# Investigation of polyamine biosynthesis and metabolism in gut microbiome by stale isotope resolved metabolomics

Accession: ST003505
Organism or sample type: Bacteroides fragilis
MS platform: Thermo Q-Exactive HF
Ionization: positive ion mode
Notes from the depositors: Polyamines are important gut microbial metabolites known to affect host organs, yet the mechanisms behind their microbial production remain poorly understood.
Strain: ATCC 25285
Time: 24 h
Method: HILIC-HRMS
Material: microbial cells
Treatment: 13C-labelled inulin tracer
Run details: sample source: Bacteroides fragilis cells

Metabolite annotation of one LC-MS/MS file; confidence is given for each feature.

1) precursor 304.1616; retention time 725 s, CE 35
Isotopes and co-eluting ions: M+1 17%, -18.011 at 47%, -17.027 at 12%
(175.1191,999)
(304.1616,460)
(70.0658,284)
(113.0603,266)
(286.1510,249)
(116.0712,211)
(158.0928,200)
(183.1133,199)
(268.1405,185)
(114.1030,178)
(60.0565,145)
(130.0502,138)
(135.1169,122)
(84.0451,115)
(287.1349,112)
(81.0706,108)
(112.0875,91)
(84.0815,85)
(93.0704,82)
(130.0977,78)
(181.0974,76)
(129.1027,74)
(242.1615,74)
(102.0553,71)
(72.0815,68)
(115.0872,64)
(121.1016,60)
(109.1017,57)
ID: Likely formula C11H21N5O5 ([M+H]+, ion C11H22N5O5+). Likely class: Carboxylic acids and derivatives.
Candidates for C11H21N5O5 [M+H]+, with the chance of each: gamma-Glutamylarginine, N=C(N)NCCCC(NC(=O)CCC(N)C(=O)O)C(=O)O (45%); something else (55%)
Annotated peaks: m/z 70.0658 C4H8N+; m/z 72.0815 C4H10N+; m/z 81.0706 C6H9+; m/z 84.0451 C4H6NO+; m/z 84.0815 C5H10N+; m/z 93.0704 C7H9+; m/z 102.0553 C4H8NO2+; m/z 109.1017 C8H13+; m/z 112.0875 C5H10N3+; m/z 113.0603 C6H9O2+; m/z 114.1030 C5H12N3+; m/z 115.0872 C5H11N2O+; m/z 116.0712 C5H10NO2+; m/z 129.1027 C6H13N2O+; m/z 130.0502 C5H8NO3+; m/z 130.0977 C5H12N3O+; m/z 158.0928 C6H12N3O2+; m/z 175.1191 C6H15N4O2+; m/z 181.0974 C9H13N2O2+; m/z 183.1133 C9H15N2O2+; m/z 242.1615 C10H20N5O2+; m/z 268.1405 C11H18N5O3+; m/z 304.1616 C11H22N5O5+ (precursor)

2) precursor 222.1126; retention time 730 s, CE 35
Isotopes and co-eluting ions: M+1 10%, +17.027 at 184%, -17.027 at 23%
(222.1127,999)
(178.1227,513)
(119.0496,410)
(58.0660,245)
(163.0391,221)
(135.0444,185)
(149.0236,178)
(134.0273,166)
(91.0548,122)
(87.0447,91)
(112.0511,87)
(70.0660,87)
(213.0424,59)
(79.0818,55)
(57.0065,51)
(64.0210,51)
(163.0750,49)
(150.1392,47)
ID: Composition C12H16NO3+; not identified further.
Candidates for C12H16NO3 [M]+, with the chance of each: C[N+](C)(C)CC(=O)c1ccc(C(=O)O)cc1 (in silico) (9%); C[N+](C)(C)C(C(=O)O)C(=O)c1ccccc1 (in silico) (7%); something else (84%)
Annotated peaks: m/z 58.0660 C3H8N+; m/z 70.0660 C4H8N+; m/z 87.0447 C4H7O2+; m/z 91.0548 C7H7+; m/z 119.0496 C8H7O+; m/z 135.0444 C8H7O2+; m/z 149.0236 C8H5O3+; m/z 163.0391 C9H7O3+; m/z 163.0750 C10H11O2+; m/z 178.1227 C11H16NO+; m/z 222.1127 C12H16NO3+ (precursor)

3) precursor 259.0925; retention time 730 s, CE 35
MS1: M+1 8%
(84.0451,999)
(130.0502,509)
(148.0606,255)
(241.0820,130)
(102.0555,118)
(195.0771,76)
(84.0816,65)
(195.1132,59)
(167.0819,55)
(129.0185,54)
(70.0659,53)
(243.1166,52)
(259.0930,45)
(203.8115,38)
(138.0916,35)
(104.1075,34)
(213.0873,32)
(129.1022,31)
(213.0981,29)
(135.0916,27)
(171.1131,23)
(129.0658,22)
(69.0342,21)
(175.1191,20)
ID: Composition C10H15N2O6+; not identified further. Likely class: Carboxylic acids and derivatives.
Annotated peaks: m/z 70.0659 C4H8N+; m/z 84.0451 C4H6NO+; m/z 84.0816 C5H10N+; m/z 102.0555 C4H8NO2+; m/z 129.0185 C5H5O4+; m/z 130.0502 C5H8NO3+; m/z 148.0606 C5H10NO4+; m/z 167.0819 C8H11N2O2+; m/z 195.0771 C9H11N2O3+; m/z 241.0820 C10H13N2O5+; m/z 259.0930 C10H15N2O6+ (precursor)

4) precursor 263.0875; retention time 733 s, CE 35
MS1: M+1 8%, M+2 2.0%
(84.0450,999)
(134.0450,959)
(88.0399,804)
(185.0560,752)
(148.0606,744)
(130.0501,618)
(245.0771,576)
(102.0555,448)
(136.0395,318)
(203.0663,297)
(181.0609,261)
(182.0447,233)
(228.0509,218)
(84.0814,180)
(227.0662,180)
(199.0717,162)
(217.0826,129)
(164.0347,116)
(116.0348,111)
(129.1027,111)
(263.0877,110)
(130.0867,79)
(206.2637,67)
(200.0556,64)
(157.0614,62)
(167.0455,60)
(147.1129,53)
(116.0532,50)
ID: Likely formula C9H14N2O7 ([M+H]+, ion C9H15N2O7+).
Candidates for C9H14N2O7 [M+H]+, with the chance of each: Asp-Glu, NC(CC(=O)O)C(=O)NC(CCC(=O)O)C(=O)O (24%); NC(CCC(=O)O)C(=O)NC(CC(=O)O)C(=O)O (16%); Glutamylaspartate, NC(CCC(=O)NC(CC(=O)O)C(=O)O)C(=O)O (10%); something else (50%)
Annotated peaks: m/z 84.0450 C4H6NO+; m/z 84.0814 C5H10N+; m/z 88.0399 C3H6NO2+; m/z 102.0555 C4H8NO2+; m/z 116.0348 C4H6NO3+; m/z 129.1027 C6H13N2O+; m/z 130.0501 C5H8NO3+; m/z 130.0867 C6H12NO2+; m/z 134.0450 C4H8NO4+; m/z 136.0395 C7H6NO2+; m/z 147.1129 C6H15N2O2+; m/z 148.0606 C5H10NO4+; m/z 157.0614 C6H9N2O3+; m/z 164.0347 C8H6NO3+; m/z 167.0455 C7H7N2O3+; m/z 181.0609 C8H9N2O3+; m/z 182.0447 C8H8NO4+; m/z 185.0560 C7H9N2O4+; m/z 199.0717 C8H11N2O4+; m/z 200.0556 C8H10NO5+; m/z 203.0663 C7H11N2O5+; m/z 217.0826 C8H13N2O5+; m/z 227.0662 C9H11N2O5+; m/z 228.0509 C9H10NO6+; m/z 245.0771 C9H13N2O6+; m/z 263.0877 C9H15N2O7+ (precursor)

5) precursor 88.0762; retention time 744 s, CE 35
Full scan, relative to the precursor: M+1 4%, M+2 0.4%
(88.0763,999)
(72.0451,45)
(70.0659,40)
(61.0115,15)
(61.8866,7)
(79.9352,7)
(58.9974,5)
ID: Composition C4H10NO+; not identified further.
Candidates for C4H9NO [M+H]+, with the chance of each: Dimethylacetamide, CC(=O)N(C)C (13%); Butyramide, CCCC(N)=O (9%); Isobutyramide, CC(C)C(N)=O (8%); 2-amino-2-methylcyclopropan-1-ol, CC1(N)CC1O (6%); 4-iminobutan-2-ol, CC(O)CC=N (5%); something else (59%)
Annotated peaks: m/z 70.0659 C4H8N+; m/z 72.0451 C3H6NO+; m/z 88.0763 C4H10NO+ (precursor)

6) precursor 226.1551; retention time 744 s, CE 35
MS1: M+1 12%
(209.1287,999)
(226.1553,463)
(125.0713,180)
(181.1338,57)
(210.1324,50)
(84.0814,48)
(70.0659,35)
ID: Likely formula C11H19N3O2 ([M+H]+, ion C11H20N3O2+). Likely class: Carboxylic acids and derivatives.
Candidates for C11H19N3O2 [M+H]+, with the chance of each: NCCCCC1NC(=O)C2CCCN2C1=O (40%); something else (60%)
Annotated peaks: m/z 84.0814 C5H10N+; m/z 125.0713 C6H9N2O+; m/z 181.1338 C10H17N2O+; m/z 209.1287 C11H17N2O2+; m/z 226.1553 C11H20N3O2+ (precursor)

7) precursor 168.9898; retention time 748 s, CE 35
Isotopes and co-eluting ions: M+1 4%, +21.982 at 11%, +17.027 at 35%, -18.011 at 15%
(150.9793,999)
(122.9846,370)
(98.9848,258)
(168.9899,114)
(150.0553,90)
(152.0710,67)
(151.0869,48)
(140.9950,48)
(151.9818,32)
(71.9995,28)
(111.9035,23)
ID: Likely formula C3H5O6P ([M+H]+, ion C3H6O6P+).
Candidates for C3H5O6P [M+H]+, with the chance of each: Phosphoenolpyruvate, C=C(OP(=O)(O)O)C(=O)O (30%); O=CC(C=O)OP(=O)(O)O (in silico) (6%); O=C(CO)C(=O)P(=O)(O)O (in silico) (4%); Phosphonopyruvate, O=C(O)C(=O)CP(=O)(O)O (4%); something else (56%)
Annotated peaks: m/z 98.9848 H4O4P+; m/z 122.9846 C2H4O4P+; m/z 140.9950 C2H6O5P+; m/z 150.9793 C3H4O5P+; m/z 168.9899 C3H6O6P+ (precursor)

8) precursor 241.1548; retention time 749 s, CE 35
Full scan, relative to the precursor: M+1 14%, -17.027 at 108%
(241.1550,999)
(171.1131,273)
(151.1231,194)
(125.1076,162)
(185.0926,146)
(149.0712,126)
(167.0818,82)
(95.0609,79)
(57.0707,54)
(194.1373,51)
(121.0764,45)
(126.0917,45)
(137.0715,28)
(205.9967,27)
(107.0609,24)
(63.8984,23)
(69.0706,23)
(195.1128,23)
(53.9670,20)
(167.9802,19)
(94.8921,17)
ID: Likely formula C12H20N2O3 ([M+H]+, ion C12H21N2O3+).
Candidates for C12H20N2O3 [M+H]+, with the chance of each: Pirbuterol, CC(C)(C)NCC(O)c1ccc(O)c(CO)n1 (15%); something else (85%)
Annotated peaks: m/z 57.0707 C4H9+; m/z 69.0706 C5H9+; m/z 95.0609 C5H7N2+; m/z 107.0609 C6H7N2+; m/z 121.0764 C7H9N2+; m/z 125.1076 C7H13N2+; m/z 126.0917 C7H12NO+; m/z 137.0715 C7H9N2O+; m/z 151.1231 C9H15N2+; m/z 167.0818 C8H11N2O2+; m/z 171.1131 C8H15N2O2+; m/z 185.0926 C8H13N2O3+; m/z 195.1128 C10H15N2O2+; m/z 241.1550 C12H21N2O3+ (precursor)

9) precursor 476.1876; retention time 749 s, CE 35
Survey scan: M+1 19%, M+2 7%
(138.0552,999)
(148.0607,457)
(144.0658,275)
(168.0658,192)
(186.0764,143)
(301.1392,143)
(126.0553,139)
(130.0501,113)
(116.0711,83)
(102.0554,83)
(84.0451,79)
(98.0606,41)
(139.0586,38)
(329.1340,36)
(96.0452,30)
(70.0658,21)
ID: Tentative: (anNAM)-Ae (C19H29N3O11, [M+H]+), CC(=O)NC1C2OCC(O2)C(O)C1OC(C)C(=O)NC(C)C(=O)NC(CCC(=O)O)C(=O)O, or a close isomer.
Annotated peaks: m/z 98.0606 C5H8NO+; m/z 102.0554 C4H8NO2+; m/z 116.0711 C5H10NO2+; m/z 126.0553 C6H8NO2+; m/z 130.0501 C5H8NO3+; m/z 138.0552 C7H8NO2+; m/z 144.0658 C6H10NO3+; m/z 148.0607 C5H10NO4+; m/z 168.0658 C8H10NO3+; m/z 186.0764 C8H12NO4+

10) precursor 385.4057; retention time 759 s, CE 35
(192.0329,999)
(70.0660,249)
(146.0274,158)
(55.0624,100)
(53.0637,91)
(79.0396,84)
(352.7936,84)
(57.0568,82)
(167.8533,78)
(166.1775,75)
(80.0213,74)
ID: Not annotated.

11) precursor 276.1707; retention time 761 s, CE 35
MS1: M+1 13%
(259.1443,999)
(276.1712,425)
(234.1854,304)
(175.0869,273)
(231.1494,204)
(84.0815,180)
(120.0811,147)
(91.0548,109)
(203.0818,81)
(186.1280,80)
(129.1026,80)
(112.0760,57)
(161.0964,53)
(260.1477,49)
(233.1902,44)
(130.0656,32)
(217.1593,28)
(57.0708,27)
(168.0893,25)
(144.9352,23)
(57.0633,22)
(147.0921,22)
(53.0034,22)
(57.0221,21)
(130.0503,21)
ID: Composition C15H22N3O2+; not identified further.
Annotated peaks: m/z 84.0815 C5H10N+; m/z 91.0548 C7H7+; m/z 112.0760 C6H10NO+; m/z 120.0811 C8H10N+; m/z 129.1026 C6H13N2O+; m/z 161.0964 C11H13O+; m/z 175.0869 C10H11N2O+; m/z 186.1280 C13H16N+; m/z 203.0818 C11H11N2O2+; m/z 231.1494 C14H19N2O+; m/z 259.1443 C15H19N2O2+; m/z 276.1712 C15H22N3O2+ (precursor)

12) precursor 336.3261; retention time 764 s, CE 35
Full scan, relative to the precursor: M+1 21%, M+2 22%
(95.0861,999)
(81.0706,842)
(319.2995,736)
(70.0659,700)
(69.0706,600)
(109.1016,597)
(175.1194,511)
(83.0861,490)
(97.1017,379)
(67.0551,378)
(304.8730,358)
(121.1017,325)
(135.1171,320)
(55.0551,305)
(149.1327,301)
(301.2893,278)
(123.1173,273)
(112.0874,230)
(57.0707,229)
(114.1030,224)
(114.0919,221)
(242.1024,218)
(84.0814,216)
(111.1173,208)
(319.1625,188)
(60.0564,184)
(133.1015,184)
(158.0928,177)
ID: Composition C22H42NO+; not identified further.
Annotated peaks: m/z 55.0551 C4H7+; m/z 57.0707 C4H9+; m/z 67.0551 C5H7+; m/z 69.0706 C5H9+; m/z 70.0659 C4H8N+; m/z 81.0706 C6H9+; m/z 83.0861 C6H11+; m/z 84.0814 C5H10N+; m/z 95.0861 C7H11+; m/z 97.1017 C7H13+; m/z 109.1016 C8H13+; m/z 111.1173 C8H15+; m/z 114.0919 C6H12NO+; m/z 121.1017 C9H13+; m/z 123.1173 C9H15+; m/z 133.1015 C10H13+; m/z 135.1171 C10H15+; m/z 149.1327 C11H17+; m/z 301.2893 C22H37+
